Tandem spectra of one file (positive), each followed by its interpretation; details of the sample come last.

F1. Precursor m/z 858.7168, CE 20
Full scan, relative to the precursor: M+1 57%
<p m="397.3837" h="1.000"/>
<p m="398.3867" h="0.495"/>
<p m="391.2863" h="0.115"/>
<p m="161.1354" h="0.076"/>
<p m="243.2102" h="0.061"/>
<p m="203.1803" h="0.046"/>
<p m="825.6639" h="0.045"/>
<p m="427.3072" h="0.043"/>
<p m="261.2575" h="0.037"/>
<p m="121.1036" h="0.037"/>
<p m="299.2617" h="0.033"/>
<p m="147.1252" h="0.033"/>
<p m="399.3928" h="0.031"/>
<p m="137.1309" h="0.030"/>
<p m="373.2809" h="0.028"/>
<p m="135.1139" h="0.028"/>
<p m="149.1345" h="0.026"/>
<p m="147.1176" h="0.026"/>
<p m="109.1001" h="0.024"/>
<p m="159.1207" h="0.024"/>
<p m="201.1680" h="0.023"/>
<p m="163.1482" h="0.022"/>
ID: Sitoindoside II, CCCCCCCCC=CCCCCCCCC(=O)OCC1OC(OC2CCC3(C)C(=CCC4C3CCC3(C)C(C(C)CCC(CC)C(C)C)CCC43)C2)C(O)C(O)C1O or a close isomer (C53H92O7, [M+NH4]+). Retention time: 6.5 min.
Ranked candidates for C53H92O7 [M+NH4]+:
- Sitoindoside II, CCCCCCCCC=CCCCCCCCC(=O)OCC1OC(OC2CCC3(C)C(=CCC4C3CCC3(C)C(C(C)CCC(CC)C(C)C)CCC43)C2)C(O)C(O)C1O: 35%
- none of these: 65%
Peak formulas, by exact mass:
- 203.1803 = C15H23+
- 243.2102 = C18H27+
- 391.2863 = C24H39O4+
- 397.3837 = C29H49+
- 427.3072 = C24H43O6+

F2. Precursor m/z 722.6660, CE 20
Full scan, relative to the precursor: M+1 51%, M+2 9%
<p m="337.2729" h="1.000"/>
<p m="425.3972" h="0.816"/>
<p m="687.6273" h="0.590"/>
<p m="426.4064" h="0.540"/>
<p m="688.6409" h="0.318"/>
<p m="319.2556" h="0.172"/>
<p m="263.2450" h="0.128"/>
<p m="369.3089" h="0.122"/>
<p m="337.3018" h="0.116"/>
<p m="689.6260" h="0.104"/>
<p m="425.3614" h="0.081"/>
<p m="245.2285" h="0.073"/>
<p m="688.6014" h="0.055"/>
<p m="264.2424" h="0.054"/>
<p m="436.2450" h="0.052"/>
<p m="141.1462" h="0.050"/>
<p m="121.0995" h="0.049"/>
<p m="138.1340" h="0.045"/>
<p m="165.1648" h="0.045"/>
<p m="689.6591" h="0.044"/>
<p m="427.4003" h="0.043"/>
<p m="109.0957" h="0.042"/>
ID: Head-group and chain ions give diacylglycerol: DG 18:2_24:0, C45H84O5, [M+NH4]+. Retention time: 7.2 min.
Peak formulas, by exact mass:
- 165.1648 = C12H21+
- 337.2729 = C21H37O3+
- 425.3614 = C26H49O4+
- 425.3972 = C27H53O3+
- 687.6273 = C45H83O4+ loss of H2O + NH3
- 688.6409 = C45H84O4+•

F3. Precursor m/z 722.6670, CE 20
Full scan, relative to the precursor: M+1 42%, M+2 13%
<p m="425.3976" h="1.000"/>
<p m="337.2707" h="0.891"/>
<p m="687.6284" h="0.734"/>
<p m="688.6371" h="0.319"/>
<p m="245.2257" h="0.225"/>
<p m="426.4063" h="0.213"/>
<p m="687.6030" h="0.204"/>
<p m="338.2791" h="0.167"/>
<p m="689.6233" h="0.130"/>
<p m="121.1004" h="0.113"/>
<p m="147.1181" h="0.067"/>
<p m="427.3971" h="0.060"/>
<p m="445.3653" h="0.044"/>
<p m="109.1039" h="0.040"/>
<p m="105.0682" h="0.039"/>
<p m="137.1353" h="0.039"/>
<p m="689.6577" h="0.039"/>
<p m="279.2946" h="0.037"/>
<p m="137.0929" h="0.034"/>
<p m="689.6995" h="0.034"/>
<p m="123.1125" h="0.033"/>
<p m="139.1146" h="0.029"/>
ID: Fragments are those of a diacylglycerol. Mass fits DG 18:2_24:0, C45H84O5, as [M+NH4]+. Chain lengths come from the fragments; sn-positions and double-bond positions are open. Retention time: 7.2 min.
Peak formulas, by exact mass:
- 121.1004 = C9H13+
- 245.2257 = C18H29+
- 425.3976 = C27H53O3+
- 687.6284 = C45H83O4+ loss of H2O + NH3
- 688.6371 = C45H84O4+•

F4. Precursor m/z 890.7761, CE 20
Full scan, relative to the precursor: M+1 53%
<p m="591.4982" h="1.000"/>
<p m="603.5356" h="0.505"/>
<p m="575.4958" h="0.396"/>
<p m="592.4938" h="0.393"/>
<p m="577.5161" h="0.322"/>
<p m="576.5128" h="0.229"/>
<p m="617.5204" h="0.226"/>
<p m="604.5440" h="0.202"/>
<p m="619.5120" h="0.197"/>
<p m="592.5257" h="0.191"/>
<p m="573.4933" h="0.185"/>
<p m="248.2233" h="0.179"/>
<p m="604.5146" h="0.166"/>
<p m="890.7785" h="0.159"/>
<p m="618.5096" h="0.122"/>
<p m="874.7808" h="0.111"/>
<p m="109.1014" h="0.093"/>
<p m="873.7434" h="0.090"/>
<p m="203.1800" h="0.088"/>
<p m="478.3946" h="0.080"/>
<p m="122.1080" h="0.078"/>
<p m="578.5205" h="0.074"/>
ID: Ion formula C55H104NO7+; adduct and structure open. Retention time: 7.5 min.
Peak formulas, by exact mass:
- 109.1014 = C8H13+
- 203.1800 = C15H23+
- 248.2233 = C13H30NO3+
- 576.5128 = C37H68O4+•
- 577.5161 = C37H69O4+
- 591.4982 = C37H67O5+
- 592.4938 = C36H66NO5+
- 603.5356 = C39H71O4+
- 604.5146 = C34H70NO7+
- 604.5440 = C39H72O4+•
- 618.5096 = C38H68NO5+
- 890.7785 = precursor

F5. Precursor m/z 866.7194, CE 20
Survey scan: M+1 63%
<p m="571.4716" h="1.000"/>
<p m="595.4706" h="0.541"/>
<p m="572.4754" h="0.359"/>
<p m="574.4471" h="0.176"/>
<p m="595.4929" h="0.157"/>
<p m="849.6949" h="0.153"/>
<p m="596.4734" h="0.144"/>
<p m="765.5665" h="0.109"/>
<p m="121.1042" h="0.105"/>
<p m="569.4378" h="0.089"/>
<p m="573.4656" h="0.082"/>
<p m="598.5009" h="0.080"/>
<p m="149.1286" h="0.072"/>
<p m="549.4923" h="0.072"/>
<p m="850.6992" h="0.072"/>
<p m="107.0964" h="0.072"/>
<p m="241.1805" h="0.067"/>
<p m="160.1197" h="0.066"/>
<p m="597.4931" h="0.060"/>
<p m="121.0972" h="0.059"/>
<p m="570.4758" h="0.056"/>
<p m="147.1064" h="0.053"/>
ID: Level 3: TG 52:7 | C55H92O6 | [M+NH4]+. Only the total of carbons and double bonds is known. Retention time: 7.5 min.
Peak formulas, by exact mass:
- 241.1805 = C14H25O3+
- 570.4758 = C33H64NO6+
- 571.4716 = C37H63O4+
- 574.4471 = C35H60NO5+
- 595.4706 = C39H63O4+
- 595.4929 = C36H67O6+
- 598.5009 = C35H68NO6+
- 849.6949 = C55H93O6+ loss of NH3

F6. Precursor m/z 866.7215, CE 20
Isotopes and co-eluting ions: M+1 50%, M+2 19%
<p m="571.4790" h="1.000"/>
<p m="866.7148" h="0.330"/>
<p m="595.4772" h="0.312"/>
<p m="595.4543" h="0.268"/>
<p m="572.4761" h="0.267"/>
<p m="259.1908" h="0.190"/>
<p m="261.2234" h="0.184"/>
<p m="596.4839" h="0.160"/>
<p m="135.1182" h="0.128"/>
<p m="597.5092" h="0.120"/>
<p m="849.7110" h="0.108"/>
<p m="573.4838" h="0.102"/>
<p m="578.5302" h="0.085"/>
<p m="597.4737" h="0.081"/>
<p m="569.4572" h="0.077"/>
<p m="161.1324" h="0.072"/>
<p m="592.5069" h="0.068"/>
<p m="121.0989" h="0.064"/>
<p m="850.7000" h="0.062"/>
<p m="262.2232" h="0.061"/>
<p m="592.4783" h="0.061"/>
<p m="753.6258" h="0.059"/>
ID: Ion formula C55H96NO6+; adduct and structure open. Likely class: Glycerolipids. Retention time: 7.5 min.
Peak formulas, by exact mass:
- 161.1324 = C12H17+
- 259.1908 = C14H27O4+
- 569.4572 = C37H61O4+
- 578.5302 = C40H68NO+
- 592.5069 = C40H66NO2+
- 595.4772 = C35H65NO6+•
- 597.5092 = C36H69O6+
- 866.7148 = precursor

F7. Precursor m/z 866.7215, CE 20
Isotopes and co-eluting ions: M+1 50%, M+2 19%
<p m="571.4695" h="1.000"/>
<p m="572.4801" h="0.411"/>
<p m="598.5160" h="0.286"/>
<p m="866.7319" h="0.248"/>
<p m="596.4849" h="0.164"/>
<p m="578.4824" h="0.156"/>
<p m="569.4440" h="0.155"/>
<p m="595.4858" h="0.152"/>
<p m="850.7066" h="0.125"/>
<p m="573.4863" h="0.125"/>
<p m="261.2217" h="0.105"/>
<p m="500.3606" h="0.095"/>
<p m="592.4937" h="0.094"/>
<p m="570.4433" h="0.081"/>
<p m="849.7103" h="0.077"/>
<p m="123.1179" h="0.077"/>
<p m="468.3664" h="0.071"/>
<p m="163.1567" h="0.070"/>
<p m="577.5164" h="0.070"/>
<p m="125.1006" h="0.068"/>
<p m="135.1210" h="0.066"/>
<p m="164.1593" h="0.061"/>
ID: Ion C55H96NO6+, likely [M+NH4]+ of C55H92O6; structure open. Retention time: 7.5 min.
Peak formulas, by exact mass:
- 261.2217 = C18H29O+
- 468.3664 = C27H50NO5+
- 569.4440 = C36H59NO4+•
- 571.4695 = C37H63O4+
- 572.4801 = C37H64O4+•
- 577.5164 = C37H69O4+
- 592.4937 = C36H66NO5+
- 596.4849 = C35H66NO6+
- 850.7066 = C55H94O6+•
- 866.7319 = precursor

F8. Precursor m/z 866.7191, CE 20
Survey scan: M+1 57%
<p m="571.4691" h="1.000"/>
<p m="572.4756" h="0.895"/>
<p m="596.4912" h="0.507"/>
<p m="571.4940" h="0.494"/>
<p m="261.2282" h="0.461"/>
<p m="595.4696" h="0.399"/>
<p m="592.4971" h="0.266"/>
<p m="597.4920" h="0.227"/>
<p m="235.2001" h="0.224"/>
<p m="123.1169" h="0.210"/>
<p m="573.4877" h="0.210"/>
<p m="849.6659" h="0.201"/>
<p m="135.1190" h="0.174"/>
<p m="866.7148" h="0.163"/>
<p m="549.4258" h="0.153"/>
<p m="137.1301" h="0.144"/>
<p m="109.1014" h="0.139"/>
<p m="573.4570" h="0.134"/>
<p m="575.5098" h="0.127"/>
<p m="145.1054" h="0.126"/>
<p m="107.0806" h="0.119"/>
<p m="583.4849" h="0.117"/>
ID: Ion formula C55H96NO6+; adduct and structure open. Likely class: Glycerolipids. Retention time: 7.5 min.
Peak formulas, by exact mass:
- 109.1014 = C8H13+
- 123.1169 = C9H15+
- 571.4691 = C37H63O4+
- 571.4940 = C34H67O6+
- 573.4877 = C37H65O4+
- 592.4971 = C36H66NO5+
- 595.4696 = C39H63O4+
- 596.4912 = C35H66NO6+
- 866.7148 = precursor

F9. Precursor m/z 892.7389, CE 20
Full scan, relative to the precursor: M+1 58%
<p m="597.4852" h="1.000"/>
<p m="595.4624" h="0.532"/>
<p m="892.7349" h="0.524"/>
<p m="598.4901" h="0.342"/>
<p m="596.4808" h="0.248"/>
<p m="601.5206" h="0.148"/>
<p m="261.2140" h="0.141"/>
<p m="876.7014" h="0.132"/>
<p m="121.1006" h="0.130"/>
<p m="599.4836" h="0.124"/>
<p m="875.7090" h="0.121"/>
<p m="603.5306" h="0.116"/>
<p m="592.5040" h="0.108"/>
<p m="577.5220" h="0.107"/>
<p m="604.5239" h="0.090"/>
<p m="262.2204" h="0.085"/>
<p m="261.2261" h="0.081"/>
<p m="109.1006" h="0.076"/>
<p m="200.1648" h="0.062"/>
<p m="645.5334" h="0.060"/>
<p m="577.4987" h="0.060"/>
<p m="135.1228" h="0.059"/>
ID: Ion formula C57H98NO6+; adduct and structure open. Retention time: 7.6 min.
Peak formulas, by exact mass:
- 109.1006 = C8H13+
- 121.1006 = C9H13+
- 200.1648 = C11H22NO2+
- 577.4987 = C40H65O2+
- 592.5040 = C37H68O5+•
- 595.4624 = C38H61NO4+•
- 596.4808 = C39H64O4+•
- 597.4852 = C39H65O4+
- 601.5206 = C39H69O4+
- 875.7090 = C57H95O6+ loss of NH3
- 892.7349 = precursor

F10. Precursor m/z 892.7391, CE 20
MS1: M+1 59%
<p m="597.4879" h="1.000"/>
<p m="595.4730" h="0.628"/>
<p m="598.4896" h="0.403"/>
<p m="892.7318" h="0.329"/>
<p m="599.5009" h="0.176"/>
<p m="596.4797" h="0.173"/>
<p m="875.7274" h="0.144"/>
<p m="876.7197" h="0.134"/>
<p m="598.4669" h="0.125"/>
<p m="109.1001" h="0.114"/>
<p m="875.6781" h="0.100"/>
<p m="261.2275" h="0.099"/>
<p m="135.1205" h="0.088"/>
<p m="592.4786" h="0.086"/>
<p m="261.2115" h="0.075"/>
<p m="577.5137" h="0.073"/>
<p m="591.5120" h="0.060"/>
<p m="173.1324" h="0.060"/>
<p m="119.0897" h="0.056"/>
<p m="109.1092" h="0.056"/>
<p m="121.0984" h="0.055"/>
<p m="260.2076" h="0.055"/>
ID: Level 3: TG 54:8 | C57H94O6 | [M+NH4]+. Retention time: 7.6 min.
Peak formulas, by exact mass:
- 173.1324 = C13H17+
- 591.5120 = C41H67O2+
- 595.4730 = C39H63O4+
- 596.4797 = C39H64O4+•
- 597.4879 = C39H65O4+
- 599.5009 = C39H67O4+
- 876.7197 = C57H96O6+•
- 892.7318 = precursor

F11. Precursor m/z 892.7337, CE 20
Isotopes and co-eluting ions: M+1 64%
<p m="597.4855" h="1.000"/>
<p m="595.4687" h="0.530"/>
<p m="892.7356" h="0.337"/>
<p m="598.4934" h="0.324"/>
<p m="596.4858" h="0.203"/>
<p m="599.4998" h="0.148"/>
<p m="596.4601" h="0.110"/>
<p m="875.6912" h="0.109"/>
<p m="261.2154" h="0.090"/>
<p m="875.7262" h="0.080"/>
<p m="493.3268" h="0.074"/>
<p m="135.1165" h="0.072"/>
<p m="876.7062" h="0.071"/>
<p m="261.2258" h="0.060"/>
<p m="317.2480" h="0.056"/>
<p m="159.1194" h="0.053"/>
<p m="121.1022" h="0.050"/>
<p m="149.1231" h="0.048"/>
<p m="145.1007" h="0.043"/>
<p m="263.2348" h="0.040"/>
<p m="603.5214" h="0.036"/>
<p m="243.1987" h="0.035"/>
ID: Ion formula C57H98NO6+; adduct and structure open. Retention time: 7.6 min.
Peak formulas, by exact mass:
- 121.1022 = C9H13+
- 135.1165 = C10H15+
- 145.1007 = C11H13+
- 317.2480 = C21H33O2+
- 595.4687 = C39H63O4+
- 596.4858 = C35H66NO6+
- 597.4855 = C39H65O4+
- 598.4934 = C39H66O4+•
- 599.4998 = C39H67O4+
- 876.7062 = C56H94NO6+ loss of CH4
- 892.7356 = precursor

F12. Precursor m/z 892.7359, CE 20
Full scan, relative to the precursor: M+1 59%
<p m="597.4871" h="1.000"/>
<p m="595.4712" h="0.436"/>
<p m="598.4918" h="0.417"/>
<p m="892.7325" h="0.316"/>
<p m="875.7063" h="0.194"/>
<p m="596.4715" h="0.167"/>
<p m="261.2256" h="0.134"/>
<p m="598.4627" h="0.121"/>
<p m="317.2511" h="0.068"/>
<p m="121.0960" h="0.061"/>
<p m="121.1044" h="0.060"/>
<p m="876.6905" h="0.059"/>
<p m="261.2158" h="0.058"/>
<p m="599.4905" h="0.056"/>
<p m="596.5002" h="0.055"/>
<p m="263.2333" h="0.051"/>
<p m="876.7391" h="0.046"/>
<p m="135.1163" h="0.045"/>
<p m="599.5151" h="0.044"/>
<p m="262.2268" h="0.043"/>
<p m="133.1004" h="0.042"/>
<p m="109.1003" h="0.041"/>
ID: Lipid: TG 54:8 (C57H94O6, [M+NH4]+). Retention time: 7.6 min.
Peak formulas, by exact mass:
- 109.1003 = C8H13+
- 133.1004 = C10H13+
- 135.1163 = C10H15+
- 595.4712 = C39H63O4+
- 597.4871 = C39H65O4+
- 598.4627 = C38H62O5+•
- 599.5151 = C43H67O+
- 892.7325 = precursor

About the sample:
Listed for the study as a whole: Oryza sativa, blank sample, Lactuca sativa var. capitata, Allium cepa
Instrument: Waters Xevo G2 Q-Tof
This injection: organism: Persea americana; tissue: pericarp
Study: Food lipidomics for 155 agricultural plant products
